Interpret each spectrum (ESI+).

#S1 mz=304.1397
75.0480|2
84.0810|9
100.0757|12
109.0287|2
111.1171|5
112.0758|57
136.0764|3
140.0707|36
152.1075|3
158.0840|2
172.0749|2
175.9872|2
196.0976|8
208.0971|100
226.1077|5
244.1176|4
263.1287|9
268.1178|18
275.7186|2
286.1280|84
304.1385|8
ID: Likely formula C13H21NO7 ([M+H]+, ion C13H22NO7+). Estimated probability 0.72. It comes off at 114 s.
Peak assignments: 304.1385 precursor; 286.1280 C13H20NO6+ (H2O lost); 268.1178 C13H18NO5+ (2 H2O lost); 244.1176 C11H18NO5+ (C2H4O2 lost); 226.1077 C11H16NO4+ (C2H6O3 lost); 208.0971 C11H14NO3+ (C2H8O4 lost); 196.0976 C10H14NO3+ (C3H8O4 lost); 140.0707 C7H10NO2+ (C6H12O5 lost); 112.0758 C6H10NO+ (C7H12O6 lost); 111.1171 C8H15+ (C5H7NO7 lost); 100.0757 C5H10NO+; 84.0810 C5H10N+

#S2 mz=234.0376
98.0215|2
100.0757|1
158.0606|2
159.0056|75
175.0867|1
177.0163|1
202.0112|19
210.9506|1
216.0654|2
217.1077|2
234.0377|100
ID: Likely formula C9H9NO5 ([M+Na]+, ion C9H9NNaO5+). Estimated probability 0.98. It comes off at 116 s.
Peak assignments: 234.0377 precursor; 202.0112 C8H5NNaO4+ (CH4O lost); 159.0056 C7H4NaO3+ (C2H5NO2 lost)
Candidates for C9H9NO5 [M+Na]+, with the chance of each: COC(=O)NC(=O)c1cccc(O)c1O (in silico), p=13%; none of these, p=87%

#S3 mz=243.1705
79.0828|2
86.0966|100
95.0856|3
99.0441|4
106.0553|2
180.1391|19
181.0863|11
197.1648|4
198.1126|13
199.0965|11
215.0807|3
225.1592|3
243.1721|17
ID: Likely formula C12H22N2O3 ([M+H]+, ion C12H23N2O3+). Estimated probability 0.91. It comes off at 113 s.
Peak assignments: 243.1721 precursor; 198.1126 C10H16NO3+ (C2H7N lost); 180.1391 C11H18NO+ (CH5NO2 lost); 86.0966 C5H12N+ (C7H11NO3 lost)

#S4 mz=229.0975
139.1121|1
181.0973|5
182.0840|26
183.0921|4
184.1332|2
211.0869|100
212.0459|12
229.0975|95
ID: Likely formula C13H12N2O2 ([M+H]+, ion C13H13N2O2+). Estimated probability 0.90. It comes off at 115 s.
Peak assignments: 229.0975 precursor; 211.0869 C13H11N2O+ (H2O lost); 183.0921 C12H11N2+ (CH2O2 lost); 182.0840 C12H10N2+•
Candidates for C13H12N2O2 [M+H]+, with the chance of each: 2-(2-aminoanilino)benzoic acid, Nc1ccccc1Nc1ccccc1C(=O)O, p=18%; 1-(9H-pyrido[3,4-b]indol-1-yl)ethane-1,2-diol, OCC(O)c1nccc2c1[nH]c1ccccc12, p=9%; 9-amino-1,2-dihydroacridine-1,2-diol, Nc1c2c(nc3ccccc13)C=CC(O)C2O, p=9%; none of these, p=64%

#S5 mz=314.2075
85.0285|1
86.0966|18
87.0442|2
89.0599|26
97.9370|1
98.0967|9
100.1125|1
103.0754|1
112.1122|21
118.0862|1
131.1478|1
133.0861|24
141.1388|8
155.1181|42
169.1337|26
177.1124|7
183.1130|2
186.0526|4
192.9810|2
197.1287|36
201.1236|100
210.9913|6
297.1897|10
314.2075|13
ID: Ion formula C15H28N3O4+; adduct and structure open. Estimated probability 0.99. It comes off at 115 s.
Peak assignments: 314.2075 precursor; 201.1236 C9H17N2O3+ (C6H11NO lost); 197.1287 C10H17N2O2+ (C5H11NO2 lost); 169.1337 C9H17N2O+ (C6H11NO3 lost); 155.1181 C8H15N2O+ (C7H13NO3 lost); 141.1388 C8H17N2+ (C7H11NO4 lost); 112.1122 C7H14N+; 98.0967 C6H12N+; 86.0966 C5H12N+

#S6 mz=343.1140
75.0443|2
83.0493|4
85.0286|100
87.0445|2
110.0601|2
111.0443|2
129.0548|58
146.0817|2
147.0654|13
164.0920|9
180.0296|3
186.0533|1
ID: Likely formula C14H15NO8 ([M+NH4]+, ion C14H19N2O8+). Estimated probability 0.93. It comes off at 114 s.
Peak assignments: 164.0920 C6H14NO4+ (C8H5NO4 lost); 147.0654 C6H11O4+ (C8H8N2O4 lost); 129.0548 C6H9O3+; 85.0286 C4H5O2+
Candidates for C14H15NO8 [M+NH4]+, with the chance of each: CC1OC(Oc2cccc3c(=O)[nH]c(=O)oc23)C(O)C(O)C1O, p=27%; none of these, p=73%

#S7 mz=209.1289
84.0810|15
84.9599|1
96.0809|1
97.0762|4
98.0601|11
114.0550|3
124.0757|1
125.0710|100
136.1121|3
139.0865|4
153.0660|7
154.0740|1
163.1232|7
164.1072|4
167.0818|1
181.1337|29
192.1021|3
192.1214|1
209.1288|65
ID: Ion formula C11H17N2O2+; adduct and structure open. Likely class: Carboxylic acids and derivatives. Estimated probability 0.96. It comes off at 112 s.
Peak assignments: 209.1288 precursor; 181.1337 C10H17N2O+ (CO lost); 164.1072 C10H14NO+ (CH3NO lost); 163.1232 C10H15N2+ (CH2O2 lost); 153.0660 C7H9N2O2+ (C4H8 lost); 139.0865 C7H11N2O+ (C4H6O lost); 125.0710 C6H9N2O+ (C5H8O lost); 98.0601 C5H8NO+ (C6H9NO lost); 97.0762 C5H9N2+ (C6H8O2 lost); 84.0810 C5H10N+ (C6H7NO2 lost)

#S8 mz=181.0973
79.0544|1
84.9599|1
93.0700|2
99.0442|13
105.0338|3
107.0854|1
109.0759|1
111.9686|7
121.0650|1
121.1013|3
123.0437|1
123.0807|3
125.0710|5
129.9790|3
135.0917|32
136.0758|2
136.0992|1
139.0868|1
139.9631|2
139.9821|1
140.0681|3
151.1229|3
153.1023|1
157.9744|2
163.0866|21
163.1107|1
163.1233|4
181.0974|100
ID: Ion formula C9H13N2O2+; adduct and structure open. Estimated probability 0.99. It comes off at 112 s.
Peak assignments: 181.0974 precursor; 163.0866 C9H11N2O+ (H2O lost); 136.0758 C8H10NO+ (CH3NO lost); 135.0917 C8H11N2+ (CH2O2 lost); 125.0710 C6H9N2O+ (C3H4O lost); 123.0807 C8H11O+ (CH2N2O lost); 105.0338 C7H5O+ (C2H8N2O lost); 99.0442 C5H7O2+ (C4H6N2 lost); 93.0700 C7H9+ (C2H4N2O2 lost)

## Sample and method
Organism or sample type: Amycolatopsis
Instrument: Q-Exactive
Preparation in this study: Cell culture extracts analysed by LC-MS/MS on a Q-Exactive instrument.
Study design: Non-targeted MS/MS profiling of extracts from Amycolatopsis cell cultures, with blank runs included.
Method: Q-Exactive LC-MS/MS
Material: cell culture extract
Dataset: Amycolatopsis Extracts
